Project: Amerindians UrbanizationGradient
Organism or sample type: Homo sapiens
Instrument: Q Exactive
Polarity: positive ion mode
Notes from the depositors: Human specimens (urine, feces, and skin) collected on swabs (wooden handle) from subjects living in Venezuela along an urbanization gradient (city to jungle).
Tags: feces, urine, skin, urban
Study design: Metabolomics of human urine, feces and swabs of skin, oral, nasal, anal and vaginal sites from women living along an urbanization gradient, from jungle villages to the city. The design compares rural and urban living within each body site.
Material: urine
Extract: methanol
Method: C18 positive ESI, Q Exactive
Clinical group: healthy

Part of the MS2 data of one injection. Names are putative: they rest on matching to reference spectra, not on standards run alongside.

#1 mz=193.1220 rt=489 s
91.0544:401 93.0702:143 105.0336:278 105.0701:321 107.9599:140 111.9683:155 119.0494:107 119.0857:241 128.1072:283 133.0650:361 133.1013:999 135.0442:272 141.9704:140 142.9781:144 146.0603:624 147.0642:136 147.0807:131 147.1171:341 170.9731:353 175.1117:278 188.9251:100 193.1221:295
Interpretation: Composition C12H17O2+; not identified further.
Ranked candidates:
  Jasmonic acid, CCC=CCC1C(=O)CCC1CC(=O)O as [M+H-H2O]+ 0.27
  CC1(C)C2CC=C(C=CC(=O)O)C1C2 as [M+H]+ 0.08
  not listed 0.65
Peak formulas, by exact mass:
  193.1221 = C12H17O2+ (precursor)
  175.1117 = C12H15O+ (H2O lost)
  147.1171 = C11H15+ (CH2O2 lost)
  147.0807 = C10H11O+ (C2H6O lost)
  135.0442 = C8H7O2+ (C4H10 lost)
  133.0650 = C9H9O+ (C3H8O lost)
  119.0857 = C9H11+ (C3H6O2 lost)
  119.0494 = C8H7O+ (C4H10O lost)
  105.0701 = C8H9+ (C4H8O2 lost)
  105.0336 = C7H5O+ (C5H12O lost)
  93.0702 = C7H9+ (C5H8O2 lost)
  91.0544 = C7H7+ (C5H10O2 lost)

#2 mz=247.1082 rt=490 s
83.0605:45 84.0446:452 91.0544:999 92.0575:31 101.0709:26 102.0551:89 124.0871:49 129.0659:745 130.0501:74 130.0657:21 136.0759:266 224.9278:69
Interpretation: Antineoplaston A10, C13H14N2O3, [M+H]+, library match (level 2). SMILES O=C1CCC(NC(=O)Cc2ccccc2)C(=O)N1.
Peak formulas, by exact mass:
  136.0759 = C8H10NO+ from *NC(=O)Cc1ccccc1
  129.0659 = C5H9N2O2+ from *NC1CCC(=O)NC1=O
  101.0709 = C4H9N2O+ (C9H6O2 lost)
  91.0544 = C7H7+ benzyl/tropylium
  84.0446 = C4H6NO+ (C9H9NO2 lost)
  83.0605 = C4H7N2+ (C9H8O3 lost)

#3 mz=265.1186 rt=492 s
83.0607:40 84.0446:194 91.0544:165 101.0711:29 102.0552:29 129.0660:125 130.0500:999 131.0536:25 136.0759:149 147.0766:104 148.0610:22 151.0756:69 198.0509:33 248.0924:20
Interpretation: C13H16N2O4, seen as [M+H]+. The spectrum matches Phenylacetylglutamine, NC(=O)CCC(NC(=O)Cc1ccccc1)C(=O)O (MSI level 2).
Peak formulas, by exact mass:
  248.0924 = C13H14NO4+ (NH3 lost)
  147.0766 = C5H11N2O3+ from *NC(CCC(N)=O)C(=O)O
  136.0759 = C8H10NO+ from *NC(=O)Cc1ccccc1
  130.0500 = C5H8NO3+ from *C(CCC(N)=O)C(=O)O
  129.0660 = C5H9N2O2+ (C8H8O2 lost)
  102.0552 = C4H8NO2+ (C9H9NO2 lost)
  101.0711 = C4H9N2O+ (C9H8O3 lost)
  91.0544 = C7H7+ benzyl/tropylium
  84.0446 = C4H6NO+ (C9H11NO3 lost)
  83.0607 = C4H7N2+ (C9H10O4 lost)

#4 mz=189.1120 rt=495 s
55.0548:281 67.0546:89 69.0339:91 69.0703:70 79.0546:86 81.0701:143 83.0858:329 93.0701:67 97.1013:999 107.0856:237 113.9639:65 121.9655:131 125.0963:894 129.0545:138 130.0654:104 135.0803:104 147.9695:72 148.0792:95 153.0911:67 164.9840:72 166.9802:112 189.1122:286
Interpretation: Ion C9H17O4+, likely [M+H]+ of C9H16O4; structure open.
Ranked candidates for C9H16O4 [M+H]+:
  Azelaic acid, O=C(O)CCCCCCCC(=O)O 0.14
  not listed 0.86
Peak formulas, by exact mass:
  189.1122 = C9H17O4+ (precursor)
  153.0911 = C9H13O2+ (2 H2O lost)
  135.0803 = C9H11O+ (3 H2O lost)
  129.0545 = C6H9O3+ (C3H8O lost)
  125.0963 = C8H13O+ (CH2O2 + H2O lost)
  107.0856 = C8H11+ (CH6O4 lost)
  97.1013 = C7H13+ (C2H4O4 lost)
  93.0701 = C7H9+ (C2H8O4 lost)
  83.0858 = C6H11+ (C3H6O4 lost)
  81.0701 = C6H9+ (C3H8O4 lost)
  79.0546 = C6H7+ (C3H10O4 lost)
  69.0703 = C5H9+ (C4H8O4 lost)
  69.0339 = C4H5O+ (C5H12O3 lost)
  67.0546 = C5H7+ (C4H10O4 lost)
  55.0548 = C4H7+ (C5H10O4 lost)

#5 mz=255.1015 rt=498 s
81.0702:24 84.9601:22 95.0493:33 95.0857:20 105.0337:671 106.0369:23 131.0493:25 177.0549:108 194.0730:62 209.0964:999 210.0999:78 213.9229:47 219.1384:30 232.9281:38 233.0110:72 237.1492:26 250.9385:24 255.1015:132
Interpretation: Level 3: C16H14O3 | [M+H]+ | Ketoprofen or isomer | CC(C(=O)O)c1cccc(C(=O)c2ccccc2)c1.
Peak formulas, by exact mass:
  255.1015 = C16H15O3+ (precursor)
  209.0964 = C15H13O+ (CH2O2 lost)
  177.0549 = C10H9O3+ (C6H6 lost)
  131.0493 = C9H7O+ (C7H8O2 lost)
  105.0337 = C7H5O+ (C9H10O2 lost)

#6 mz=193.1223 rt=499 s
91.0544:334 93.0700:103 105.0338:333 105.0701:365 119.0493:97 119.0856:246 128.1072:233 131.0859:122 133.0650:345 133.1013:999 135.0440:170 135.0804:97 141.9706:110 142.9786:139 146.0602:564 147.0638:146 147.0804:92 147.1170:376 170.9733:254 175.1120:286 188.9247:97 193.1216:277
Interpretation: Composition C12H17O2+; not identified further.
Ranked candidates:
  Jasmonic acid, CCC=CCC1C(=O)CCC1CC(=O)O as [M+H-H2O]+ 0.27
  CC1(C)C2CC=C(C=CC(=O)O)C1C2 as [M+H]+ 0.08
  not listed 0.65
Peak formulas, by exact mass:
  193.1216 = C12H17O2+ (precursor)
  175.1120 = C12H15O+ (H2O lost)
  147.1170 = C11H15+ (CH2O2 lost)
  147.0804 = C10H11O+ (C2H6O lost)
  135.0804 = C9H11O+ (C3H6O lost)
  135.0440 = C8H7O2+ (C4H10 lost)
  133.0650 = C9H9O+ (C3H8O lost)
  131.0859 = C10H11+ (C2H6O2 lost)
  119.0856 = C9H11+ (C3H6O2 lost)
  119.0493 = C8H7O+ (C4H10O lost)
  105.0701 = C8H9+ (C4H8O2 lost)
  105.0338 = C7H5O+ (C5H12O lost)
  93.0700 = C7H9+ (C5H8O2 lost)
  91.0544 = C7H7+ (C5H10O2 lost)

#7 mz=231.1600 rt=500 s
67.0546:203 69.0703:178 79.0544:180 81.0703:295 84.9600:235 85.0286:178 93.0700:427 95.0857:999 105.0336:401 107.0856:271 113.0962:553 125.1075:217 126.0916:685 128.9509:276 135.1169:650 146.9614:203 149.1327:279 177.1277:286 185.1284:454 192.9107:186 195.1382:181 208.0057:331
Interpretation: Ion C12H23O4+, likely [M+H]+ of C12H22O4; structure open.
Peak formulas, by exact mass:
  195.1382 = C12H19O2+ (2 H2O lost)
  177.1277 = C12H17O+ (3 H2O lost)
  149.1327 = C11H17+ (CH6O4 lost)
  135.1169 = C10H15+ (C2H8O4 lost)
  113.0962 = C7H13O+ (C5H10O3 lost)
  107.0856 = C8H11+ (C4H12O4 lost)
  105.0336 = C7H5O+ (C5H18O3 lost)
  95.0857 = C7H11+ (C5H12O4 lost)
  93.0700 = C7H9+ (C5H14O4 lost)
  85.0286 = C4H5O2+ (C8H18O2 lost)
  81.0703 = C6H9+ (C6H14O4 lost)
  79.0544 = C6H7+ (C6H16O4 lost)
  69.0703 = C5H9+ (C7H14O4 lost)
  67.0546 = C5H7+ (C7H16O4 lost)

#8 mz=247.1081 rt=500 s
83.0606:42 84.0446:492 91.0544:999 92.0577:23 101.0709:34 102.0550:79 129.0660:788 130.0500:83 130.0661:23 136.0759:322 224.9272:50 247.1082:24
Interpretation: [M+H]+ of Antineoplaston A10 (C13H14N2O3); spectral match. O=C1CCC(NC(=O)Cc2ccccc2)C(=O)N1.
Peak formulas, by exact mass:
  247.1082 = C13H15N2O3+ (precursor)
  136.0759 = C8H10NO+ from *NC(=O)Cc1ccccc1
  129.0660 = C5H9N2O2+ from *NC1CCC(=O)NC1=O
  101.0709 = C4H9N2O+ (C9H6O2 lost)
  91.0544 = C7H7+ benzyl/tropylium
  84.0446 = C4H6NO+ (C9H9NO2 lost)
  83.0606 = C4H7N2+ (C9H8O3 lost)

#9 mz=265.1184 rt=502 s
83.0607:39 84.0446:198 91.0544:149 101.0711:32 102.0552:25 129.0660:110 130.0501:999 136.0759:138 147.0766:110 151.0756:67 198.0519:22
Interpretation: Neutral formula C13H16N2O4 ([M+H]+); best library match Phenylacetylglutamine, SMILES NC(=O)CCC(NC(=O)Cc1ccccc1)C(=O)O.
Peak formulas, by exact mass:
  147.0766 = C5H11N2O3+ from *NC(CCC(N)=O)C(=O)O
  136.0759 = C8H10NO+ from *NC(=O)Cc1ccccc1
  130.0501 = C5H8NO3+ from *C(CCC(N)=O)C(=O)O
  129.0660 = C5H9N2O2+ (C8H8O2 lost)
  102.0552 = C4H8NO2+ (C9H9NO2 lost)
  101.0711 = C4H9N2O+ (C9H8O3 lost)
  91.0544 = C7H7+ benzyl/tropylium
  84.0446 = C4H6NO+ (C9H11NO3 lost)
  83.0607 = C4H7N2+ (C9H10O4 lost)

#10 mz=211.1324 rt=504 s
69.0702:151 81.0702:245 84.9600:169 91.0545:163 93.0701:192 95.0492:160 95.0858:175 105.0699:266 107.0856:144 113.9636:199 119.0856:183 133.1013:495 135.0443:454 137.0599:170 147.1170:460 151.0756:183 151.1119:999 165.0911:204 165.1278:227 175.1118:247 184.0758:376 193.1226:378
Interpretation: Tentative: Jasmonic acid (C12H18O3, [M+H]+), CCC=CCC1C(=O)CCC1CC(=O)O, or a close isomer.
Peak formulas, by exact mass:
  193.1226 = C12H17O2+ (H2O lost)
  175.1118 = C12H15O+ (2 H2O lost)
  165.1278 = C11H17O+ (CH2O2 lost)
  151.1119 = C10H15O+ (C2H4O2 lost)
  151.0756 = C9H11O2+ (C3H8O lost)
  147.1170 = C11H15+ (CH2O2 + H2O lost)
  137.0599 = C8H9O2+ (C4H10O lost)
  119.0856 = C9H11+ (C3H8O3 lost)
  107.0856 = C8H11+ (C4H8O3 lost)
  105.0699 = C8H9+ (C4H10O3 lost)
  95.0858 = C7H11+ (C5H8O3 lost)
  95.0492 = C6H7O+ (C6H12O2 lost)
  93.0701 = C7H9+ (C5H10O3 lost)
  91.0545 = C7H7+ (C5H12O3 lost)
  81.0702 = C6H9+ (C6H10O3 lost)
  69.0702 = C5H9+ (C7H10O3 lost)

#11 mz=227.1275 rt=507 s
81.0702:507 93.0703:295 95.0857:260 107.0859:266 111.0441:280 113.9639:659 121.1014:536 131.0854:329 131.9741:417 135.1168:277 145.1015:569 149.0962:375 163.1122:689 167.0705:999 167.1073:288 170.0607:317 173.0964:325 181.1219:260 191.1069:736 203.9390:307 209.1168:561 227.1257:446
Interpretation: Composition C12H19O4+; not identified further.
Peak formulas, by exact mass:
  227.1257 = C12H19O4+ (precursor)
  209.1168 = C12H17O3+ (H2O lost)
  191.1069 = C12H15O2+ (2 H2O lost)
  181.1219 = C11H17O2+ (CH2O2 lost)
  173.0964 = C12H13O+ (3 H2O lost)
  167.1073 = C10H15O2+ (C2H4O2 lost)
  167.0705 = C9H11O3+ (C3H8O lost)
  163.1122 = C11H15O+ (CH2O2 + H2O lost)
  149.0962 = C10H13O+ (C2H6O3 lost)
  145.1015 = C11H13+ (CH6O4 lost)
  135.1168 = C10H15+ (C2H4O4 lost)
  131.0854 = C10H11+ (C2H8O4 lost)
  111.0441 = C6H7O2+ (C6H12O2 lost)
  107.0859 = C8H11+ (C4H8O4 lost)
  95.0857 = C7H11+ (C5H8O4 lost)
  93.0703 = C7H9+ (C5H10O4 lost)
  81.0702 = C6H9+ (C6H10O4 lost)

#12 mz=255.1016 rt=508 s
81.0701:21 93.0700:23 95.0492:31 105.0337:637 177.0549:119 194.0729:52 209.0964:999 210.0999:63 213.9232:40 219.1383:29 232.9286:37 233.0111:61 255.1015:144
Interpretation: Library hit: Ketoprofen; C16H14O3; [M+H]+; CC(C(=O)O)c1cccc(C(=O)c2ccccc2)c1.
Peak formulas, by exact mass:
  255.1015 = C16H15O3+ (precursor)
  209.0964 = C15H13O+ (CH2O2 lost)
  177.0549 = C10H9O3+ from *C(=O)c1cccc(C(C)C(=O)O)c1
  105.0337 = C7H5O+ benzoyl

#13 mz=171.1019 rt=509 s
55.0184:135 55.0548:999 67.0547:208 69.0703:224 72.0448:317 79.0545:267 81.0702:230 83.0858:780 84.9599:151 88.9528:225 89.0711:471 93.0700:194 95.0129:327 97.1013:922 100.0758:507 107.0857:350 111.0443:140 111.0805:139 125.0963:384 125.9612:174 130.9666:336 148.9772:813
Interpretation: Composition C9H15O3+; not identified further.
Ranked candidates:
  Azelaic acid, O=C(O)CCCCCCCC(=O)O as [M+H-H2O]+ 0.23
  3-pentan-3-yloxolane-2,5-dione, CCC(CC)C1CC(=O)OC1=O as [M+H]+ 0.04
  not listed 0.73
Peak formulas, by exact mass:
  125.0963 = C8H13O+ (CH2O2 lost)
  111.0805 = C7H11O+ (C2H4O2 lost)
  111.0443 = C6H7O2+ (C3H8O lost)
  107.0857 = C8H11+ (CH2O2 + H2O lost)
  97.1013 = C7H13+ (C2H2O3 lost)
  93.0700 = C7H9+ (C2H6O3 lost)
  83.0858 = C6H11+ (C3H4O3 lost)
  81.0702 = C6H9+ (C3H6O3 lost)
  79.0545 = C6H7+ (C3H8O3 lost)
  69.0703 = C5H9+ (C4H6O3 lost)
  67.0547 = C5H7+ (C4H8O3 lost)
  55.0548 = C4H7+ (C5H8O3 lost)
  55.0184 = C3H3O+ (C6H12O2 lost)

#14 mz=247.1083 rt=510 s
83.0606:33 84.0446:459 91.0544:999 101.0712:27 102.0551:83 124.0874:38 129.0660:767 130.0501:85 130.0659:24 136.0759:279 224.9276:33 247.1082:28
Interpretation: [M+H]+, C13H14N2O3, O=C1CCC(NC(=O)Cc2ccccc2)C(=O)N1, Antineoplaston A10 [level 2].
Peak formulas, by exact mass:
  247.1082 = C13H15N2O3+ (precursor)
  136.0759 = C8H10NO+ from *NC(=O)Cc1ccccc1
  129.0660 = C5H9N2O2+ from *NC1CCC(=O)NC1=O
  101.0712 = C4H9N2O+ (C9H6O2 lost)
  91.0544 = C7H7+ benzyl/tropylium
  84.0446 = C4H6NO+ (C9H9NO2 lost)
  83.0606 = C4H7N2+ (C9H8O3 lost)

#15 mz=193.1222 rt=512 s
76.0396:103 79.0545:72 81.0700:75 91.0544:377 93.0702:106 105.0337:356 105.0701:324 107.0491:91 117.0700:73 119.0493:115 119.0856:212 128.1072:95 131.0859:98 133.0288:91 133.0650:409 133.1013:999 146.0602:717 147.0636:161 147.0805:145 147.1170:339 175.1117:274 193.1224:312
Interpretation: Composition C12H17O2+; not identified further.
Ranked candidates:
  Jasmonic acid, CCC=CCC1C(=O)CCC1CC(=O)O as [M+H-H2O]+ 0.27
  CC1(C)C2CC=C(C=CC(=O)O)C1C2 as [M+H]+ 0.08
  not listed 0.65
Peak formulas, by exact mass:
  193.1224 = C12H17O2+ (precursor)
  175.1117 = C12H15O+ (H2O lost)
  147.1170 = C11H15+ (CH2O2 lost)
  147.0805 = C10H11O+ (C2H6O lost)
  133.0650 = C9H9O+ (C3H8O lost)
  131.0859 = C10H11+ (C2H6O2 lost)
  119.0856 = C9H11+ (C3H6O2 lost)
  119.0493 = C8H7O+ (C4H10O lost)
  117.0700 = C9H9+ (C3H8O2 lost)
  107.0491 = C7H7O+ (C5H10O lost)
  105.0701 = C8H9+ (C4H8O2 lost)
  105.0337 = C7H5O+ (C5H12O lost)
  93.0702 = C7H9+ (C5H8O2 lost)
  91.0544 = C7H7+ (C5H10O2 lost)
  81.0700 = C6H9+ (C6H8O2 lost)
  79.0545 = C6H7+ (C6H10O2 lost)

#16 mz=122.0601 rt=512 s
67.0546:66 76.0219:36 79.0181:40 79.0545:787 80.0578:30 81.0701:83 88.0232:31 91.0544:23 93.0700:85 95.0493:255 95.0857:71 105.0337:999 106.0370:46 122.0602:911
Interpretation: Composition C7H8NO+; not identified further. Class: Benzene and substituted derivatives.
Peak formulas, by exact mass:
  122.0602 = C7H8NO+ (precursor)
  105.0337 = C7H5O+ (NH3 lost)
  95.0493 = C6H7O+ (HCN lost)
  79.0545 = C6H7+ (HNCO lost)
  79.0181 = C5H3O+ (C2H5N lost)
  67.0546 = C5H7+ (C2HNO lost)

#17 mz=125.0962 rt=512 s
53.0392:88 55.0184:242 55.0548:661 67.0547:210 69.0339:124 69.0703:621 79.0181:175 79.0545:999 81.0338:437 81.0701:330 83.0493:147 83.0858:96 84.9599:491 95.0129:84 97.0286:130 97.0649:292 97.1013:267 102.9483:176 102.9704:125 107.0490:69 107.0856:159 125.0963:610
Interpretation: Composition C8H13O+; not identified further.
Peak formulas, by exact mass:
  125.0963 = C8H13O+ (precursor)
  107.0856 = C8H11+ (H2O lost)
  97.1013 = C7H13+ (CO lost)
  97.0649 = C6H9O+ (C2H4 lost)
  83.0858 = C6H11+ (C2H2O lost)
  83.0493 = C5H7O+ (C3H6 lost)
  81.0701 = C6H9+ (C2H4O lost)
  81.0338 = C5H5O+ (C3H8 lost)
  79.0545 = C6H7+ (C2H6O lost)
  69.0703 = C5H9+ (C3H4O lost)
  69.0339 = C4H5O+ (C4H8 lost)
  67.0547 = C5H7+ (C3H6O lost)
  55.0548 = C4H7+ (C4H6O lost)
  55.0184 = C3H3O+ (C5H10 lost)
  53.0392 = C4H5+ (C4H8O lost)

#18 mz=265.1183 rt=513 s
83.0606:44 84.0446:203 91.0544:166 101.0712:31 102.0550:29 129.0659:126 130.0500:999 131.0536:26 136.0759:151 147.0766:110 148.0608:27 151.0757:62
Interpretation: Level 2: Phenylacetylglutamine | C13H16N2O4 | [M+H]+ | c1ccccc1CC(=O)NC(CCC(N)=O)C(=O)O.
Peak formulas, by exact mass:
  147.0766 = C5H11N2O3+ from *NC(CCC(N)=O)C(=O)O
  136.0759 = C8H10NO+ from *NC(=O)Cc1ccccc1
  130.0500 = C5H8NO3+ from *C(CCC(N)=O)C(=O)O
  129.0659 = C5H9N2O2+ (C8H8O2 lost)
  102.0550 = C4H8NO2+ (C9H9NO2 lost)
  101.0712 = C4H9N2O+ (C9H8O3 lost)
  91.0544 = C7H7+ benzyl/tropylium
  84.0446 = C4H6NO+ (C9H11NO3 lost)
  83.0606 = C4H7N2+ (C9H10O4 lost)

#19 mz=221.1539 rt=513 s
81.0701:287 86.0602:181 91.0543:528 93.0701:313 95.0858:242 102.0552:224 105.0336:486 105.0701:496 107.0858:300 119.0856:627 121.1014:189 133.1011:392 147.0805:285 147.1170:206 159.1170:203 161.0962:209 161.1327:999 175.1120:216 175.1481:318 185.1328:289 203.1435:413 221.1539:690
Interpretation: Composition C14H21O2+; not identified further.
Peak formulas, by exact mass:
  221.1539 = C14H21O2+ (precursor)
  203.1435 = C14H19O+ (H2O lost)
  185.1328 = C14H17+ (2 H2O lost)
  175.1481 = C13H19+ (CH2O2 lost)
  175.1120 = C12H15O+ (C2H6O lost)
  161.1327 = C12H17+ (C2H4O2 lost)
  161.0962 = C11H13O+ (C3H8O lost)
  159.1170 = C12H15+ (C2H6O2 lost)
  147.1170 = C11H15+ (C3H6O2 lost)
  147.0805 = C10H11O+ (C4H10O lost)
  119.0856 = C9H11+ (C5H10O2 lost)
  107.0858 = C8H11+ (C6H10O2 lost)
  105.0701 = C8H9+ (C6H12O2 lost)
  105.0336 = C7H5O+ (C7H16O lost)
  95.0858 = C7H11+ (C7H10O2 lost)
  93.0701 = C7H9+ (C7H12O2 lost)
  91.0543 = C7H7+ (C7H14O2 lost)
  81.0701 = C6H9+ (C8H12O2 lost)

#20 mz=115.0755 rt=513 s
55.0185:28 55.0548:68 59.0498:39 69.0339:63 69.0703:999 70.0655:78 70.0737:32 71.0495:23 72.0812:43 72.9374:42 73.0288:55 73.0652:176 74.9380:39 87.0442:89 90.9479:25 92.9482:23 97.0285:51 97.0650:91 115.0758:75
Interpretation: Ion C6H11O2+, likely [M+H]+ of C6H10O2; structure open. Class: Lactones.
Peak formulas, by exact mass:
  115.0758 = C6H11O2+ (precursor)
  97.0650 = C6H9O+ (H2O lost)
  87.0442 = C4H7O2+ (C2H4 lost)
  73.0652 = C4H9O+ (C2H2O lost)
  73.0288 = C3H5O2+ (C3H6 lost)
  69.0703 = C5H9+ (CH2O2 lost)
  69.0339 = C4H5O+ (C2H6O lost)
  55.0548 = C4H7+ (C2H4O2 lost)

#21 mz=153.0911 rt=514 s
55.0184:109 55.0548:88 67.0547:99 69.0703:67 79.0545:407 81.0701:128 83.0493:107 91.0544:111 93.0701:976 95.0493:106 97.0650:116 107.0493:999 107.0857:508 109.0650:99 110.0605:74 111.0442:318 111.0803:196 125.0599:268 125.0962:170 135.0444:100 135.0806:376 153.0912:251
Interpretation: Composition C9H13O2+; not identified further.
Peak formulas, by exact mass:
  153.0912 = C9H13O2+ (precursor)
  135.0806 = C9H11O+ (H2O lost)
  125.0962 = C8H13O+ (CO lost)
  125.0599 = C7H9O2+ (C2H4 lost)
  111.0803 = C7H11O+ (C2H2O lost)
  111.0442 = C6H7O2+ (C3H6 lost)
  109.0650 = C7H9O+ (C2H4O lost)
  107.0857 = C8H11+ (CH2O2 lost)
  107.0493 = C7H7O+ (C2H6O lost)
  97.0650 = C6H9O+ (C3H4O lost)
  95.0493 = C6H7O+ (C3H6O lost)
  93.0701 = C7H9+ (C2H4O2 lost)
  91.0544 = C7H7+ (C2H6O2 lost)
  83.0493 = C5H7O+ (C4H6O lost)
  81.0701 = C6H9+ (C3H4O2 lost)
  79.0545 = C6H7+ (C3H6O2 lost)
  69.0703 = C5H9+ (C4H4O2 lost)
  67.0547 = C5H7+ (C4H6O2 lost)
  55.0548 = C4H7+ (C5H6O2 lost)
  55.0184 = C3H3O+ (C6H10O lost)

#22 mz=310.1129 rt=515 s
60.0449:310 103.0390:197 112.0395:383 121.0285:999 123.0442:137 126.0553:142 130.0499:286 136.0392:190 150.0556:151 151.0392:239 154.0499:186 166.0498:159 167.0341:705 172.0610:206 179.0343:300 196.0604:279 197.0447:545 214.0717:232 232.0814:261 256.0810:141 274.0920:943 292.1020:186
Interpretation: Level 2: N-acetylneuraminate | C11H19NO9 | [M+H]+ | CC(O)=NC1C(O)CC(O)(C(=O)O)OC1C(O)C(O)CO Ambiguous: Aceneuramic acid (CC(=O)NC(C(O)CC(=O)C(=O)O)C(O)C(O)C(O)CO) fits too.
Peak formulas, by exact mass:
  292.1020 = C11H18NO8+ (H2O lost)
  274.0920 = C11H16NO7+ (2 H2O lost)
  256.0810 = C11H14NO6+ (3 H2O lost)
  232.0814 = C9H14NO6+ (C2H6O3 lost)
  214.0717 = C9H12NO5+ (C2H8O4 lost)
  197.0447 = C9H9O5+ (C2H11NO4 lost)
  196.0604 = C9H10NO4+ (C2H10O5 lost)
  179.0343 = C9H7O4+ (C2H13NO5 lost)
  172.0610 = C7H10NO4+ (C4H10O5 lost)
  167.0341 = C8H7O4+ (C3H13NO5 lost)
  166.0498 = C8H8NO3+ (C3H12O6 lost)
  154.0499 = C7H8NO3+ (C4H12O6 lost)
  151.0392 = C8H7O3+ (C3H13NO6 lost)
  150.0556 = C8H8NO2+ (C3H12O7 lost)
  136.0392 = C7H6NO2+ (C4H14O7 lost)
  130.0499 = C5H8NO3+ (C6H12O6 lost)
  126.0553 = C6H8NO2+ (C5H12O7 lost)
  123.0442 = C7H7O2+ (C4H13NO7 lost)
  121.0285 = C7H5O2+ (C4H15NO7 lost)
  112.0395 = C5H6NO2+ (C6H14O7 lost)
  103.0390 = C4H7O3+
  60.0449 = C2H6NO+

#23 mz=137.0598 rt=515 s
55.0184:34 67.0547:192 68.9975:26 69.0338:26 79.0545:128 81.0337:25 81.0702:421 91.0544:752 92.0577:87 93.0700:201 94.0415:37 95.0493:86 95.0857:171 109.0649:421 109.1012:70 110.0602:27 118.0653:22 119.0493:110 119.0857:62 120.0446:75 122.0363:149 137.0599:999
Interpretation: Composition C8H9O2+; not identified further. Possibly formed in the source.
Peak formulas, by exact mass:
  137.0599 = C8H9O2+ (precursor)
  122.0363 = C7H6O2+•
  119.0493 = C8H7O+ (H2O lost)
  109.0649 = C7H9O+ (CO lost)
  95.0493 = C6H7O+ (C2H2O lost)
  93.0700 = C7H9+ (CO2 lost)
  91.0544 = C7H7+ (CH2O2 lost)
  81.0702 = C6H9+ (C2O2 lost)
  79.0545 = C6H7+ (C2H2O2 lost)
  67.0547 = C5H7+ (C3H2O2 lost)
  55.0184 = C3H3O+ (C5H6O lost)

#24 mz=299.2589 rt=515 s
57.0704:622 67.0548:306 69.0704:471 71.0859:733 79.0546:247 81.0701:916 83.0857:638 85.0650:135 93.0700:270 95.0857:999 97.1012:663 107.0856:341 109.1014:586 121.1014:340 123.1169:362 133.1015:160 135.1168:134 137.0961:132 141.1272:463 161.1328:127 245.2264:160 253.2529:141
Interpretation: Composition C18H35O3+; not identified further.
Peak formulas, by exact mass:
  253.2529 = C17H33O+ (CH2O2 lost)
  245.2264 = C18H29+ (3 H2O lost)
  161.1328 = C12H17+ (C6H18O3 lost)
  141.1272 = C9H17O+ (C9H18O2 lost)
  137.0961 = C9H13O+ (C9H22O2 lost)
  135.1168 = C10H15+ (C8H20O3 lost)
  123.1169 = C9H15+ (C9H20O3 lost)
  109.1014 = C8H13+ (C10H22O3 lost)
  107.0856 = C8H11+ (C10H24O3 lost)
  97.1012 = C7H13+
  95.0857 = C7H11+
  93.0700 = C7H9+
  85.0650 = C5H9O+
  83.0857 = C6H11+
  81.0701 = C6H9+
  79.0546 = C6H7+
  71.0859 = C5H11+
  69.0704 = C5H9+
  67.0548 = C5H7+
  57.0704 = C4H9+

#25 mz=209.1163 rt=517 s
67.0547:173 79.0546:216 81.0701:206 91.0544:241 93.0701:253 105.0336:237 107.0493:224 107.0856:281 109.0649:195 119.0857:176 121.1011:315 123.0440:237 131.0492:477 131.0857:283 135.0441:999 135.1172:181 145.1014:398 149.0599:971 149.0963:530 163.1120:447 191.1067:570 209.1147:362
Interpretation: Composition C12H17O3+; not identified further.
Peak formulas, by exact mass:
  191.1067 = C12H15O2+ (H2O lost)
  163.1120 = C11H15O+ (CH2O2 lost)
  149.0963 = C10H13O+ (C2H4O2 lost)
  149.0599 = C9H9O2+ (C3H8O lost)
  145.1014 = C11H13+ (CH2O2 + H2O lost)
  135.1172 = C10H15+ (C2H2O3 lost)
  135.0441 = C8H7O2+ (C4H10O lost)
  131.0857 = C10H11+ (C2H6O3 lost)
  131.0492 = C9H7O+ (C3H10O2 lost)
  123.0440 = C7H7O2+ (C5H10O lost)
  119.0857 = C9H11+ (C3H6O3 lost)
  109.0649 = C7H9O+ (C5H8O2 lost)
  107.0856 = C8H11+ (C4H6O3 lost)
  107.0493 = C7H7O+ (C5H10O2 lost)
  105.0336 = C7H5O+ (C5H12O2 lost)
  93.0701 = C7H9+ (C5H8O3 lost)
  91.0544 = C7H7+ (C5H10O3 lost)
  81.0701 = C6H9+ (C6H8O3 lost)
  79.0546 = C6H7+ (C6H10O3 lost)
  67.0547 = C5H7+ (C7H10O3 lost)
